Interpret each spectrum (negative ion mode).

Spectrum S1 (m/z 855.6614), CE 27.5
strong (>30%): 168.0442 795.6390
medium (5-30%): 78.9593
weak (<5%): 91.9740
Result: Fragments are those of a sphingomyelin. Mass fits SM 42:3;O2, C47H91N2O6P, as [M+HCOO]-. Retention time: 13.1 min.
Peak assignments: 795.6390 C46H88N2O6P-; 168.0442 C4H11NO4P-; 78.9593 O3P-

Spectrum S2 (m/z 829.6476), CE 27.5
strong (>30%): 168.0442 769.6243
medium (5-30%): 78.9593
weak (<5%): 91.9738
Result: [M+HCOO]- of SM 40:2;O2, C45H89N2O6P (rule-based lipid annotation). Retention time: 13.2 min.
Peak assignments: 769.6243 C44H86N2O6P-; 168.0442 C4H11NO4P-; 78.9593 O3P-

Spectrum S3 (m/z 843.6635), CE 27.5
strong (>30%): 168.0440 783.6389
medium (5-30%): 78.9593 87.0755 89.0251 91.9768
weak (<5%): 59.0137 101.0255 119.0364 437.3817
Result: Lipid: SM 41:2;O2 (C46H91N2O6P, [M+HCOO]-). Retention time: 13.8 min.
Peak assignments: 783.6389 C45H88N2O6P-; 168.0440 C4H11NO4P-; 101.0255 C4H5O3-; 89.0251 C3H5O3-; 78.9593 O3P-; 59.0137 C2H3O2-

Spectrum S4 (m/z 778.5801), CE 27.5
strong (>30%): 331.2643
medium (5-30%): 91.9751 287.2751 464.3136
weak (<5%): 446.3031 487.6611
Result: [M-H]- of PE O-40:5, C45H82NO7P. Estimated probability 0.97. Retention time: 14.1 min.
Peak assignments: 464.3136 C23H47NO6P-; 331.2643 C22H35O2-; 287.2751 C21H35-

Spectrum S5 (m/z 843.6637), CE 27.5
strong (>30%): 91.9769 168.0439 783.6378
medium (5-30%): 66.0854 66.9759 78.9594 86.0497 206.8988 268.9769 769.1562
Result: SM 41:2;O2, C46H91N2O6P, [M+HCOO]-; sphingomyelin by its class-specific fragments. Retention time: 14.2 min.
Peak assignments: 783.6378 C45H88N2O6P-; 168.0439 C4H11NO4P-; 78.9594 O3P-

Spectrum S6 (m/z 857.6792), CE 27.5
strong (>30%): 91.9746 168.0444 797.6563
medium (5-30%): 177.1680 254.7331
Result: Lipid: SM 42:2;O2 (C47H93N2O6P, [M+HCOO]-). Retention time: 14.5 min.
Peak assignments: 797.6563 C46H90N2O6P-; 168.0444 C4H11NO4P-

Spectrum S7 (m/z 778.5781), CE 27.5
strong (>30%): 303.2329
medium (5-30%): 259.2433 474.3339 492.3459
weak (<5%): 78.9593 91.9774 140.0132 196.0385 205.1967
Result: Likely formula C45H82NO7P ([M-H]-, ion C45H81NO7P-). Likely class: Glycerophospholipids. Estimated probability 0.99. Retention time: 14.7 min.
Peak assignments: 492.3459 C25H51NO6P-; 474.3339 C25H49NO5P-; 303.2329 C20H31O2-; 259.2433 C19H31-

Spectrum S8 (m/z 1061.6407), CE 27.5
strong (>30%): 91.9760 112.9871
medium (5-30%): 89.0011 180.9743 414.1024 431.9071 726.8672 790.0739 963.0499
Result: Unassigned. Retention time: 15.5 min.

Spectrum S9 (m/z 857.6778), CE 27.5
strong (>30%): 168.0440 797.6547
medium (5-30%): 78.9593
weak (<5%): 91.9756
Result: [M+HCOO]- of SM 42:2;O2, C47H93N2O6P (rule-based lipid annotation). Retention time: 15.6 min.
Peak assignments: 797.6547 C46H90N2O6P-; 168.0440 C4H11NO4P-; 78.9593 O3P-

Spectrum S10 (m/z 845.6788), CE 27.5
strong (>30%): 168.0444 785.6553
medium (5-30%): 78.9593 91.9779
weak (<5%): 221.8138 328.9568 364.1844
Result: Level 3: SM 41:1;O2 | C46H93N2O6P | [M+HCOO]-. Retention time: 15.7 min.
Peak assignments: 785.6553 C45H90N2O6P-; 168.0444 C4H11NO4P-; 78.9593 O3P-

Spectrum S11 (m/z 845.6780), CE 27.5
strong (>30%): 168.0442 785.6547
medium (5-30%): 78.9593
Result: Lipid: SM 41:1;O2 (C46H93N2O6P, [M+HCOO]-). Retention time: 16.1 min.
Peak assignments: 785.6547 C45H90N2O6P-; 168.0442 C4H11NO4P-; 78.9593 O3P-

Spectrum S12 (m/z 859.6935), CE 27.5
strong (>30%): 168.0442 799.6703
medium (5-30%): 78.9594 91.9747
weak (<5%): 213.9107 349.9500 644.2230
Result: Lipid: SM 42:1;O2 (C47H95N2O6P, [M+HCOO]-). Retention time: 16.5 min.
Peak assignments: 799.6703 C46H92N2O6P-; 168.0442 C4H11NO4P-; 78.9594 O3P-

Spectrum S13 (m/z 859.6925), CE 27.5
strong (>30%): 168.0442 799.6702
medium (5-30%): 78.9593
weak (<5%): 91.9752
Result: sphingomyelin; SM 42:1;O2; C47H95N2O6P; [M+HCOO]-. Sum composition; the individual chains are not resolved. Retention time: 16.8 min.
Peak assignments: 799.6702 C46H92N2O6P-; 168.0442 C4H11NO4P-; 78.9593 O3P-

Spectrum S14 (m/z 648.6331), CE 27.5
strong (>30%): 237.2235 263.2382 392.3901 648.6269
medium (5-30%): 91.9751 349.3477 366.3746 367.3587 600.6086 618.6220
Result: C42H83NO3, [M-H]-: Cer 42:1;O2 or an isomer (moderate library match). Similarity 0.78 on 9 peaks. Retention time: 18.1 min.
Peak assignments: 648.6269 C42H82NO3- (precursor); 392.3901 C26H50NO-; 367.3587 C24H47O2-; 366.3746 C24H48NO-; 349.3477 C24H45O-; 263.2382 C18H31O-; 237.2235 C16H29O-

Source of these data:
Source: Mus musculus
Instrument: Thermo Q Exactive Orbitrap
Study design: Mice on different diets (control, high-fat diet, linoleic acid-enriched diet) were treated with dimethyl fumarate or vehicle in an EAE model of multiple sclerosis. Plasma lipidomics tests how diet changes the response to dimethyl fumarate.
This injection: material: blood plasma; treatment: dimethyl fumarate; medium: control diet; chromatography: Reversed phase; Thermo Acclaim C30 (150 x 2.1mm,3um); diet: ctrl
Dataset: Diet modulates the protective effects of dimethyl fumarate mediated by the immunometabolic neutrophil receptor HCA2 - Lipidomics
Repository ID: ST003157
